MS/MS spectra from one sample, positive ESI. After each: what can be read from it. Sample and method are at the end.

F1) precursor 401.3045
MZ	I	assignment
81.0697	126	C6H9+
95.0854	215	C7H11+
107.0855	113	C8H11+
109.1009	168	C8H13+
119.0852	112	C9H11+
121.1012	114	C9H13+
123.1168	136	C9H15+
131.0852	114	C10H11+
135.1166	125	C10H15+
137.1321	132	C10H17+
149.1324	102	C11H17+
191.1793	187
351.2688	101	C25H35O+ (loss of CH6O2)
367.2638	115	C25H35O2+ (loss of CH6O)
369.2792	389	C25H37O2+ (loss of CH4O)
383.2947	200	C26H39O2+ (loss of H2O)
385.2735	105	C25H37O3+ (loss of CH4)
401.3055	999	precursor
Which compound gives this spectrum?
Ion formula C26H41O3+; adduct and structure open. Eluted at 12.1 min.

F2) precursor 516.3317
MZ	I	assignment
95.0853	107	C7H11+
109.1009	109	C8H13+
123.1173	96	C9H15+
174.0908	91	C11H12NO+
191.1790	161
220.0966	155	C12H14NO3+
422.2689	90	C27H36NO3+ (loss of C3H10O3)
424.2850	999	C27H38NO3+ (loss of C3H8O3)
425.2896	276
440.3168	691	C28H42NO3+ (loss of C2H4O3)
441.3203	371
454.2967	102	C28H40NO4+ (loss of C2H6O2)
484.3065	387	C29H42NO5+ (loss of CH4O)
485.3093	105
513.3336	114
514.3350	114
514.3666	159
516.3325	248	precursor
Best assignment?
C30H46NO6+; most likely C30H45NO6 as [M+H]+. No structure assigned. Eluted at 12.1 min.

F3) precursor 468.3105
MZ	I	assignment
95.0856	59	C7H11+
138.0548	93	C7H8NO2+
152.0704	182	C8H10NO2+
164.0706	211	C9H10NO2+
166.0857	300	C9H12NO2+
178.0860	134	C10H12NO2+
180.1017	87	C10H14NO2+
191.1792	98
204.1021	72	C12H14NO2+
206.1176	66	C12H16NO2+
234.1117	64	C13H16NO3+
262.1435	69	C15H20NO3+
270.1495	101	C17H20NO2+
408.2906	220	C27H38NO2+ (loss of C2H4O2)
409.2924	63
422.2706	61
440.3155	59	C28H42NO3+ (loss of CO)
468.3115	999	precursor
Best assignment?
C29H42NO4+; most likely C29H41NO4 as [M+H]+. No structure assigned. Likely class: Prenol lipids. Eluted at 12.1 min.

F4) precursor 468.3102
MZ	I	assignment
95.0849	56	C7H11+
109.1011	40	C8H13+
138.0545	87	C7H8NO2+
152.0701	179	C8H10NO2+
164.0704	174	C9H10NO2+
166.0859	265	C9H12NO2+
178.0854	112	C10H12NO2+
180.1016	50	C10H14NO2+
191.1792	114
192.1014	40	C11H14NO2+
204.1008	78	C12H14NO2+
206.1172	56	C12H16NO2+
270.1484	89	C17H20NO2+
284.1639	51	C18H22NO2+
408.2895	202	C27H38NO2+ (loss of C2H4O2)
409.2926	57
440.3162	54	C28H42NO3+ (loss of CO)
468.3105	999	precursor
Best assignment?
C29H42NO4+; most likely C29H41NO4 as [M+H]+. No structure assigned. Likely class: Prenol lipids. Eluted at 12.1 min.

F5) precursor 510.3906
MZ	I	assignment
86.0956	52	C5H12N+
104.1062	328	C5H14NO+
124.9995	70	C2H6O4P+
184.0728	204	C5H15NO4P+
191.1786	56
438.2990	49	C21H45NO6P+ (loss of C5H12)
440.3144	999	C21H47NO6P+ (loss of C5H10)
441.3178	88
508.3025	127
510.3902	415	precursor
Which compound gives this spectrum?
C26H57NO6P+; most likely C26H56NO6P as [M+H]+. No structure assigned. Likely class: Glycerophospholipids. Eluted at 12.1 min.

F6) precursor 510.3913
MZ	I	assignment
86.0961	184	C5H12N+
104.1067	978	C5H14NO+
105.1098	57
124.9994	255	C2H6O4P+
166.0625	82	C5H13NO3P+
184.0728	460	C5H15NO4P+
440.3164	315
508.3039	41
510.3919	999	precursor
Identity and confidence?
C26H57NO6P+; most likely C26H56NO6P as [M+H]+. No structure assigned. Likely class: Glycerophospholipids. Eluted at 12.2 min.

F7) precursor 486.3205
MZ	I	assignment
95.0856	87	C7H11+
109.1009	94	C8H13+
123.1166	77	C9H15+
137.1322	64	C10H17+
152.0702	166	C8H10NO2+
178.0858	62	C10H12NO2+
191.1792	110
202.0862	288	C12H12NO2+
216.1018	186	C13H14NO2+
270.1486	81	C17H20NO2+
284.1649	67	C18H22NO2+
396.2904	120	C26H38NO2+ (loss of C3H6O3)
408.2895	999	C27H38NO2+ (loss of C2H6O3)
409.2931	278
426.2998	92	C27H40NO3+ (loss of C2H4O2)
452.2803	72	C28H38NO4+ (loss of CH6O)
483.3295	139
486.3209	226	precursor
Annotation?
Ion formula C29H44NO5+; adduct and structure open. Eluted at 12.2 min.

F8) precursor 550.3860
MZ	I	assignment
86.0962	100	C5H12N+
104.1068	366	C5H14NO+
124.9996	89	C2H6O4P+
184.0731	999	C5H15NO4P+
185.0769	54
191.1806	52
550.3875	723	precursor
Which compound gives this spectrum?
Lipid: LPC 20:1 (C28H56NO7P, [M+H]+). Eluted at 12.2 min.

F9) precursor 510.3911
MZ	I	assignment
86.0962	179	C5H12N+
104.1067	976	C5H14NO+
105.1099	62
124.9995	258	C2H6O4P+
166.0625	73	C5H13NO3P+
184.0730	477	C5H15NO4P+
440.3156	124
510.3918	999	precursor
Best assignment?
Lipid LPC O-18:0 (C26H56NO6P, [M+H]+), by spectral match. The spectrum gives chain length, not branching or attachment site. Belongs to ether lysophosphatidylcholine. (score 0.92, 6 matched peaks). Eluted at 12.2 min.

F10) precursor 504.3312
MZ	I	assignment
95.0849	61	C7H11+
109.1003	57	C8H13+
191.1786	56
194.0802	52	C10H12NO3+
255.2099	84	C19H27+
298.1427	120
312.1591	79
319.2413	60
376.2632	106	C26H34NO+
408.2891	84	C27H38NO2+ (loss of C2H8O4)
436.2836	847	C28H38NO3+ (loss of CH8O3)
437.2873	224
438.2945	59
454.2945	53	C28H40NO4+ (loss of CH6O2)
468.3102	381	C29H42NO4+ (loss of 2 H2O)
469.3129	119
502.3339	55
504.3309	999	precursor
Which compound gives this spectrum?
C29H46NO6+; most likely C29H45NO6 as [M+H]+. No structure assigned. Eluted at 12.3 min.

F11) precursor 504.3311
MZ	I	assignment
95.0849	55	C7H11+
109.1004	54	C8H13+
191.1785	64
255.2098	77	C19H27+
298.1431	146
300.1591	49	C18H22NO3+
312.1589	82
319.2408	59
376.2626	108	C26H34NO+
408.2888	93	C27H38NO2+ (loss of C2H8O4)
436.2834	810	C28H38NO3+ (loss of CH8O3)
437.2869	241
438.2951	74
454.2946	79	C28H40NO4+ (loss of CH6O2)
468.3100	369	C29H42NO4+ (loss of 2 H2O)
469.3132	108
502.3326	55
504.3307	999	precursor
Annotation?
C29H46NO6+; most likely C29H45NO6 as [M+H]+. No structure assigned. Eluted at 12.3 min.

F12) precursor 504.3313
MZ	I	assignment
95.0853	66	C7H11+
105.0696	49	C8H9+
109.1012	48	C8H13+
191.1796	57
234.1125	57	C13H16NO3+
255.2106	58	C19H27+
298.1436	182
300.1592	52	C18H22NO3+
312.1596	84
376.2635	86	C26H34NO+
408.2899	76	C27H38NO2+ (loss of C2H8O4)
436.2848	796	C28H38NO3+ (loss of CH8O3)
437.2880	244
438.2971	76
454.2962	121	C28H40NO4+ (loss of CH6O2)
468.3112	344	C29H42NO4+ (loss of 2 H2O)
469.3145	113
504.3320	999	precursor
Which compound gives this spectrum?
C29H46NO6+; most likely C29H45NO6 as [M+H]+. No structure assigned. Eluted at 12.3 min.

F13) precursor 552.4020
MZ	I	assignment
86.0961	86	C5H12N+
104.1069	467	C5H14NO+
124.9991	90	C2H6O4P+
166.0627	45	C5H13NO3P+
184.0729	999	C5H15NO4P+
185.0758	47
478.2928	46
482.3270	76
511.8602	56
550.3118	64
550.3875	174
552.4026	753	precursor
Annotation?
Lipid: LPC 20:0 (C28H58NO7P, [M+H]+). Eluted at 12.3 min.

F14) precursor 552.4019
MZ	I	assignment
86.0962	85	C5H12N+
104.1069	471	C5H14NO+
124.9995	102	C2H6O4P+
166.0614	42	C5H13NO3P+
184.0732	999	C5H15NO4P+
185.0777	44
472.3040	42
482.3271	72
511.8589	70
550.3120	75
550.3886	221
552.4028	578	precursor
Best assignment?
lysophosphatidylcholine; LPC 20:0; C28H58NO7P; [M+H]+. Eluted at 12.3 min.

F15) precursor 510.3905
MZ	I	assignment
86.0959	269	C5H12N+
104.1065	999	C5H14NO+
105.1097	79
124.9990	320	C2H6O4P+
166.0618	113	C5H13NO3P+
181.0255	48	C5H10O5P+
184.0726	530	C5H15NO4P+
191.1775	46
430.2712	43
438.2997	53
440.3151	583
508.3024	259
508.3746	277
510.3905	815	precursor
Identity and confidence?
C26H57NO6P+; most likely C26H56NO6P as [M+H]+. No structure assigned. Eluted at 12.4 min.

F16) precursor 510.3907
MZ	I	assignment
86.0961	251	C5H12N+
104.1064	999	C5H14NO+
124.9992	285	C2H6O4P+
166.0619	84	C5H13NO3P+
181.0248	48	C5H10O5P+
184.0723	518	C5H15NO4P+
430.2715	60
438.2979	47	C21H45NO6P+ (loss of C5H12)
440.3154	666
441.3195	52
508.3031	317
508.3749	265
510.3907	706	precursor
Annotation?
C26H57NO6P+; most likely C26H56NO6P as [M+H]+. No structure assigned. Likely class: Glycerophospholipids. Eluted at 12.4 min.

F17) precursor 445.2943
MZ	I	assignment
81.0694	100	C6H9+
95.0853	183	C7H11+
105.0696	91	C8H9+
107.0853	92	C8H11+
109.1009	152	C8H13+
119.0853	71	C9H11+
121.1013	94
123.1161	87	C9H15+
135.1158	133
137.1324	99	C10H17+
149.1319	84	C11H17+
191.1794	413
192.1827	77
367.2632	593	C25H35O2+ (loss of C2H6O3)
368.2662	163
385.2739	323	C25H37O3+ (loss of C2H4O2)
386.2781	84
445.2953	999	precursor
What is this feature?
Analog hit: a known compound | CC(=O)OCC(=CC(=O)O)CCC1C(C=O)=CCC2C(C)(C)CCCC12C | [M+H]+ | delta +68.0626 | +C5H8. That gives C27H40O5 ([M+H]+). The formula is firmer than the structure. Eluted at 12.4 min.

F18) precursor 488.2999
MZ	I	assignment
81.0694	105	C6H9+
95.0853	211	C7H11+
109.1006	177	C8H13+
123.1165	99	C9H15+
137.1319	131	C10H17+
149.1320	98	C11H17+
202.0860	118	C12H12NO2+
228.1013	105	C14H14NO2+
242.1171	116	C15H16NO2+
254.1178	92	C16H16NO2+
268.1333	112	C17H18NO2+
288.1230	134	C16H18NO4+
392.2584	120	C26H34NO2+ (loss of C2H8O4)
408.2899	354	C27H38NO2+ (loss of CH4O4)
409.2942	94
438.2641	999	C27H36NO4+ (loss of CH6O2)
439.2674	273
486.3210	191
What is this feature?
Tentative composition C28H42NO6+. Eluted at 12.5 min.

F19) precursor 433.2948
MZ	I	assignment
95.0852	193	C7H11+
109.1009	195	C8H13+
123.1163	108	C9H15+
137.1318	124	C10H17+
215.1068	98	C14H15O2+
227.1064	153	C15H15O2+
229.1945	124	C17H25+
233.1166	100	C14H17O3+
241.1213	112
337.2524	120	C24H33O+ (loss of C2H8O4)
365.2475	598	C25H33O2+ (loss of CH8O3)
366.2505	171
382.2739	359
383.2588	999	C25H35O3+ (loss of CH6O2)
384.2626	242
397.2739	127	C26H37O3+ (loss of 2 H2O)
415.2859	218
433.2968	217	precursor
Annotation?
C26H41O5+; most likely C26H40O5 as [M+H]+. No structure assigned. Eluted at 12.5 min.

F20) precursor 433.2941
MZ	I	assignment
95.0851	153	C7H11+
109.1006	147	C8H13+
123.1162	107	C9H15+
137.1318	102	C10H17+
149.1316	82	C11H17+
227.1060	112	C15H15O2+
229.1939	90	C17H25+
233.1174	86	C14H17O3+
241.1220	94
337.2519	118	C24H33O+ (loss of C2H8O4)
365.2473	519	C25H33O2+ (loss of CH8O3)
366.2502	140
382.2737	180
383.2577	999	C25H35O3+ (loss of CH6O2)
384.2610	240
397.2740	102	C26H37O3+ (loss of 2 H2O)
415.2845	203	C26H39O4+ (loss of H2O)
433.2952	274	precursor
Which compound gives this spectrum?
Ion formula C26H41O5+; adduct and structure open. Eluted at 12.5 min.

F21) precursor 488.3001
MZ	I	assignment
81.0697	109	C6H9+
95.0854	247	C7H11+
109.1006	224	C8H13+
123.1163	131	C9H15+
137.1322	103	C10H17+
149.1322	92	C11H17+
191.1790	94
202.0857	97	C12H12NO2+
228.1021	90	C14H14NO2+
242.1170	126	C15H16NO2+
254.1172	103	C16H16NO2+
268.1331	99	C17H18NO2+
288.1235	122	C16H18NO4+
392.2593	106	C26H34NO2+ (loss of C2H8O4)
408.2896	270	C27H38NO2+ (loss of CH4O4)
438.2636	999	C27H36NO4+ (loss of CH6O2)
439.2677	243
486.3210	136
Best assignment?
Tentative composition C28H42NO6+. Eluted at 12.6 min.

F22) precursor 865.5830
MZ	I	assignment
233.1167	45	C14H17O3+
337.2524	46	C24H33O+
365.2473	254	C25H33O2+
366.2513	66
383.2582	397	C25H35O3+
384.2615	100
415.2848	89	C26H39O4+
433.2951	999	C26H41O5+
434.2984	289
435.3018	44
Best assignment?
Ion formula C52H81O10+; adduct and structure open. Eluted at 12.6 min.

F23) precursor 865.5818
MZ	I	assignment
337.2526	44	C24H33O+
365.2477	220	C25H33O2+
366.2515	68
383.2581	394	C25H35O3+
384.2619	103
397.2737	43	C26H37O3+
415.2844	78	C26H39O4+
433.2949	999	C26H41O5+
434.2986	267
435.3011	45
Annotation?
Ion formula C52H81O10+; adduct and structure open. Eluted at 12.6 min.

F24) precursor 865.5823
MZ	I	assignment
365.2473	236	C25H33O2+
366.2503	68
383.2578	400	C25H35O3+
384.2611	101
397.2729	44	C26H37O3+
415.2844	84	C26H39O4+
432.3098	54
433.2945	999	C26H41O5+
434.2982	304
861.5790	232
862.5822	244
863.5870	135
What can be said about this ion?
Ion formula C52H81O10+; adduct and structure open. Eluted at 12.6 min.

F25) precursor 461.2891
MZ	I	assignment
81.0693	109	C6H9+
95.0852	243	C7H11+
109.1008	187	C8H13+
123.1165	166	C9H15+
137.1319	180	C10H17+
163.1479	106	C12H19+
177.0536	214	C10H9O3+
191.1789	196
219.1017	106	C13H15O3+
337.2515	111	C24H33O+
365.2473	564	C25H33O2+ (loss of C2H8O4)
366.2506	142
383.2575	999	C25H35O3+ (loss of C2H6O3)
384.2610	261
396.2892	552
397.2933	176
410.3049	152
461.2896	230	precursor
Identity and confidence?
C27H41O6+; most likely C27H40O6 as [M+H]+. No structure assigned. Eluted at 12.7 min.

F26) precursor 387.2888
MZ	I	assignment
81.0696	64	C6H9+
95.0853	129	C7H11+
105.0690	89	C8H9+
109.1007	105	C8H13+
119.0852	66	C9H11+
121.1007	69	C9H13+
123.1160	108	C9H15+
131.0852	93	C10H11+
133.1007	64	C10H13+
135.1162	63	C10H15+
137.1319	96	C10H17+
145.1007	67	C11H13+
149.1311	59	C11H17+
191.1784	89
341.2820	59	C24H37O+ (loss of CH2O2)
351.2677	214	C25H35O+ (loss of 2 H2O)
369.2784	999	C25H37O2+ (loss of H2O)
370.2811	268
Identity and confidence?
C25H39O3+; most likely C25H38O3 as [M+H]+. No structure assigned. Eluted at 12.7 min.
Structure candidates for C25H38O3 [M+H]+, most likely first: CC1(C)CCCC2(C)C1CCC1(C)C2CC(O)C2(C)C(C=O)C(C=O)=CCC12 6%; CC1(C)CCCC2(C)C1CCC1(C)C3CC(O)C4=CC(=O)OC4C3(C)CCC21 5%; something else 89%

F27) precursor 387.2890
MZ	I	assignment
95.0852	94	C7H11+
105.0694	83	C8H9+
109.1004	118	C8H13+
119.0853	73	C9H11+
121.1005	80	C9H13+
123.1162	93	C9H15+
131.0848	101	C10H11+
135.1160	55	C10H15+
137.1321	77	C10H17+
145.1002	82	C11H13+
157.1003	58	C12H13+
159.1163	75	C12H15+
191.1794	79
231.1375	55	C15H19O2+
341.2834	54	C24H37O+ (loss of CH2O2)
351.2677	233	C25H35O+ (loss of 2 H2O)
369.2780	999	C25H37O2+ (loss of H2O)
370.2823	274
Annotation?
C25H39O3+; most likely C25H38O3 as [M+H]+. No structure assigned. Eluted at 12.7 min.
Structure candidates for C25H38O3 [M+H]+, most likely first: CC1(C)CCCC2(C)C1CCC1(C)C2CC(O)C2(C)C(C=O)C(C=O)=CCC12 7%; CC1(C)CCCC2(C)C1CCC1(C)C3CC(O)C4=CC(=O)OC4C3(C)CCC21 6%; CC1(C)CCCC2(C)C1CCC1(C)C2CC(O)C2(C)C3C(=O)OCC3=CCC12 6%; something else 81%

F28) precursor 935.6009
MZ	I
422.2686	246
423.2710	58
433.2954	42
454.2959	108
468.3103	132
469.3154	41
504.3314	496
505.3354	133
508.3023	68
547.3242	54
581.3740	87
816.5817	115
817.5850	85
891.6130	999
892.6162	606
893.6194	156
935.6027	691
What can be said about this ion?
Unassigned. Eluted at 12.7 min.

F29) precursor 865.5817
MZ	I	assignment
365.2468	476	C25H33O2+
366.2502	126
383.2574	550	C25H35O3+
384.2609	143
397.2731	127	C26H37O3+
433.2942	999	C26H41O5+
434.2974	282
435.3006	41
Best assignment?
Ion formula C52H81O10+; adduct and structure open. Eluted at 12.8 min.

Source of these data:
Source: Hyrtios (sponge)
This injection: extract: dichloromethane-methanol (1:1); method: C18 reversed phase, positive ESI, Bruker ImpactII Qq-TOF; setting: Solomon Islands; material: frozen sponge tissue
Project: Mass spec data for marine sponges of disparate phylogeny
Tags: Marine sponge, Natural products
